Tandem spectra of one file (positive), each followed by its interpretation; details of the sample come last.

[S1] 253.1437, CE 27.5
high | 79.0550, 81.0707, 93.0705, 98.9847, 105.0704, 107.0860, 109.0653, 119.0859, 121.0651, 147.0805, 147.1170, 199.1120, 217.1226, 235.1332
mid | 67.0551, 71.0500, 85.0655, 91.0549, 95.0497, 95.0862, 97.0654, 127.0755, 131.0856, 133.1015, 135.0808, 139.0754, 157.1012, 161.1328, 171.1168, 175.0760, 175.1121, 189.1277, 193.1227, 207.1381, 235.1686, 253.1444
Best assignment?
Ion formula C14H21O4+; adduct and structure open.
Fragment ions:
- 67.0551 = C5H7+ (C9H14O4 lost)
- 71.0500 = C4H7O+ (C10H14O3 lost)
- 79.0550 = C6H7+ (C8H14O4 lost)
- 81.0707 = C6H9+ (C8H12O4 lost)
- 85.0655 = C5H9O+ (C9H12O3 lost)
- 91.0549 = C7H7+ (C7H14O4 lost)
- 93.0705 = C7H9+ (C7H12O4 lost)
- 95.0497 = C6H7O+ (C8H14O3 lost)
- 95.0862 = C7H11+ (C7H10O4 lost)
- 97.0654 = C6H9O+ (C8H12O3 lost)
- 105.0704 = C8H9+ (C6H12O4 lost)
- 107.0860 = C8H11+ (C6H10O4 lost)
- 109.0653 = C7H9O+ (C7H12O3 lost)
- 119.0859 = C9H11+ (C5H10O4 lost)
- 121.0651 = C8H9O+ (C6H12O3 lost)
- 127.0755 = C7H11O2+ (C7H10O2 lost)
- 131.0856 = C10H11+ (C4H10O4 lost)
- 133.1015 = C10H13+ (C4H8O4 lost)
- 135.0808 = C9H11O+ (C5H10O3 lost)
- 139.0754 = C8H11O2+ (C6H10O2 lost)
- 147.0805 = C10H11O+ (C4H10O3 lost)
- 147.1170 = C11H15+ (C3H6O4 lost)
- 157.1012 = C12H13+ (C2H8O4 lost)
- 161.1328 = C12H17+ (C2H4O4 lost)
- 171.1168 = C13H15+ (CH6O4 lost)
- 175.0760 = C11H11O2+ (C3H10O2 lost)
- 175.1121 = C12H15O+ (C2H6O3 lost)
- 189.1277 = C13H17O+ (CH2O2 + H2O lost)
- 193.1227 = C12H17O2+ (C2H4O2 lost)
- 199.1120 = C14H15O+ (3 H2O lost)
- 207.1381 = C13H19O2+ (CH2O2 lost)
- 217.1226 = C14H17O2+ (2 H2O lost)
- 235.1332 = C14H19O3+ (H2O lost)
- 253.1444 = C14H21O4+ precursor

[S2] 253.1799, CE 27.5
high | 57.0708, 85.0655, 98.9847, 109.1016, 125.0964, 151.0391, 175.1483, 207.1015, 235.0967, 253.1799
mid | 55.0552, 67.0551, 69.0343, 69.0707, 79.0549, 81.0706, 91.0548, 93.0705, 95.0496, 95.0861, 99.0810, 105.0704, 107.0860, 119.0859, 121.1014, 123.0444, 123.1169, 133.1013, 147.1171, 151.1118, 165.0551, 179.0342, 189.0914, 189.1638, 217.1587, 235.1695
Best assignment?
Ion formula C15H25O3+; adduct and structure open.
Fragment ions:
- 55.0552 = C4H7+ (C11H18O3 lost)
- 57.0708 = C4H9+ (C11H16O3 lost)
- 67.0551 = C5H7+ (C10H18O3 lost)
- 69.0343 = C4H5O+ (C11H20O2 lost)
- 69.0707 = C5H9+ (C10H16O3 lost)
- 79.0549 = C6H7+ (C9H18O3 lost)
- 81.0706 = C6H9+ (C9H16O3 lost)
- 85.0655 = C5H9O+ (C10H16O2 lost)
- 91.0548 = C7H7+ (C8H18O3 lost)
- 93.0705 = C7H9+ (C8H16O3 lost)
- 95.0496 = C6H7O+ (C9H18O2 lost)
- 95.0861 = C7H11+ (C8H14O3 lost)
- 99.0810 = C6H11O+ (C9H14O2 lost)
- 105.0704 = C8H9+ (C7H16O3 lost)
- 107.0860 = C8H11+ (C7H14O3 lost)
- 109.1016 = C8H13+ (C7H12O3 lost)
- 119.0859 = C9H11+ (C6H14O3 lost)
- 121.1014 = C9H13+ (C6H12O3 lost)
- 123.0444 = C7H7O2+ (C8H18O lost)
- 123.1169 = C9H15+ (C6H10O3 lost)
- 125.0964 = C8H13O+ (C7H12O2 lost)
- 133.1013 = C10H13+ (C5H12O3 lost)
- 147.1171 = C11H15+ (C4H10O3 lost)
- 151.1118 = C10H15O+ (C5H10O2 lost)
- 175.1483 = C13H19+ (C2H6O3 lost)
- 189.1638 = C14H21+ (CH2O2 + H2O lost)
- 217.1587 = C15H21O+ (2 H2O lost)
- 235.1695 = C15H23O2+ (H2O lost)
- 253.1799 = C15H25O3+ precursor

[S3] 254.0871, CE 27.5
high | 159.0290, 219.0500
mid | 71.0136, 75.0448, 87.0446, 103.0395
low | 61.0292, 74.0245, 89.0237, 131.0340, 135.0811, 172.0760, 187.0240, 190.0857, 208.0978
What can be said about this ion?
Likely formula C8H12O8 ([M+NH4]+, ion C8H16NO8+).
Candidates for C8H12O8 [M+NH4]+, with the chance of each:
- COC(=O)C(O)C(O)(C(=O)OC)C(=O)OC (in silico), p=0.13
- COC(=O)C(O)C(O)(CC(=O)O)C(=O)OC, p=0.09
- none of these, p=0.78
Fragment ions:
- 61.0292 = C2H5O2+ (C6H11NO6 lost)
- 71.0136 = C3H3O2+ (C5H13NO6 lost)
- 75.0448 = C3H7O2+ (C5H9NO6 lost)
- 87.0446 = C4H7O2+ (C4H9NO6 lost)
- 103.0395 = C4H7O3+ (C4H9NO5 lost)
- 131.0340 = C5H7O4+ (C3H9NO4 lost)
- 159.0290 = C6H7O5+ (C2H9NO3 lost)
- 219.0500 = C8H11O7+ (H2O + NH3 lost)

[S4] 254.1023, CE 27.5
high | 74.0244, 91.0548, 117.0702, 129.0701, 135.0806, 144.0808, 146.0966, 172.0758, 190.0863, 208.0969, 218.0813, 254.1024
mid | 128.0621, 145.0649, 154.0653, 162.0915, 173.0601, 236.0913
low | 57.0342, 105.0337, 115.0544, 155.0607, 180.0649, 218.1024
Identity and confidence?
Likely formula C12H15NO5 ([M+H]+, ion C12H16NO5+).
Candidates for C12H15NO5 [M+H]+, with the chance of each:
- 4-amino-2-benzyl-2-hydroxypentanedioic acid, NC(CC(O)(Cc1ccccc1)C(=O)O)C(=O)O, p=0.30
- NC(C(=O)O)C(O)C(Cc1ccccc1)C(=O)O (in silico), p=0.04
- 3-amino-2-hydroxy-2-(2-phenylethyl)butanedioic acid, NC(C(=O)O)C(O)(CCc1ccccc1)C(=O)O, p=0.04
- none of these, p=0.62
Fragment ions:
- 57.0342 = C3H5O+ (C9H11NO4 lost)
- 74.0244 = C2H4NO2+ (C10H12O3 lost)
- 91.0548 = C7H7+ (C5H9NO5 lost)
- 117.0702 = C9H9+ (C3H7NO5 lost)
- 129.0701 = C10H9+ (C2H7NO5 lost)
- 135.0806 = C9H11O+ (C3H5NO4 lost)
- 144.0808 = C10H10N+ (C2H6O5 lost)
- 145.0649 = C10H9O+ (C2H7NO4 lost)
- 146.0966 = C10H12N+ (C2H4O5 lost)
- 154.0653 = C11H8N+ (CH8O5 lost)
- 162.0915 = C10H12NO+ (C2H4O4 lost)
- 172.0758 = C11H10NO+ (CH6O4 lost)
- 173.0601 = C11H9O2+ (CH7NO3 lost)
- 190.0863 = C11H12NO2+ (CH2O2 + H2O lost)
- 208.0969 = C11H14NO3+ (CH2O2 lost)
- 218.0813 = C12H12NO3+ (2 H2O lost)
- 236.0913 = C12H14NO4+ (H2O lost)
- 254.1024 = C12H16NO5+ precursor

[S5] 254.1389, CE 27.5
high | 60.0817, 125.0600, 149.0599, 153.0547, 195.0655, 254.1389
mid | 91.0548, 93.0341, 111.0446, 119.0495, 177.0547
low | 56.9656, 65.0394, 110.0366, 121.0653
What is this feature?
Ion formula C13H20NO4+; adduct and structure open. Likely class: Carboxylic acids and derivatives.
Fragment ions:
- 60.0817 = C3H10N+ (C10H10O4 lost)
- 65.0394 = C5H5+ (C8H15NO4 lost)
- 91.0548 = C7H7+ (C6H13NO4 lost)
- 93.0341 = C6H5O+ (C7H15NO3 lost)
- 111.0446 = C6H7O2+ (C7H13NO2 lost)
- 119.0495 = C8H7O+ (C5H13NO3 lost)
- 125.0600 = C7H9O2+ (C6H11NO2 lost)
- 149.0599 = C9H9O2+ (C4H11NO2 lost)
- 153.0547 = C8H9O3+ (C5H11NO lost)
- 177.0547 = C10H9O3+ (C3H11NO lost)
- 195.0655 = C10H11O4+ (C3H9N lost)
- 254.1389 = C13H20NO4+ precursor

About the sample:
Source given for the study: Biancaea decapetala
Mass spectrometer: Q Exactive
Project: Reference metabolome of Biancaea decapetala, several tissues, redundant spectra removed
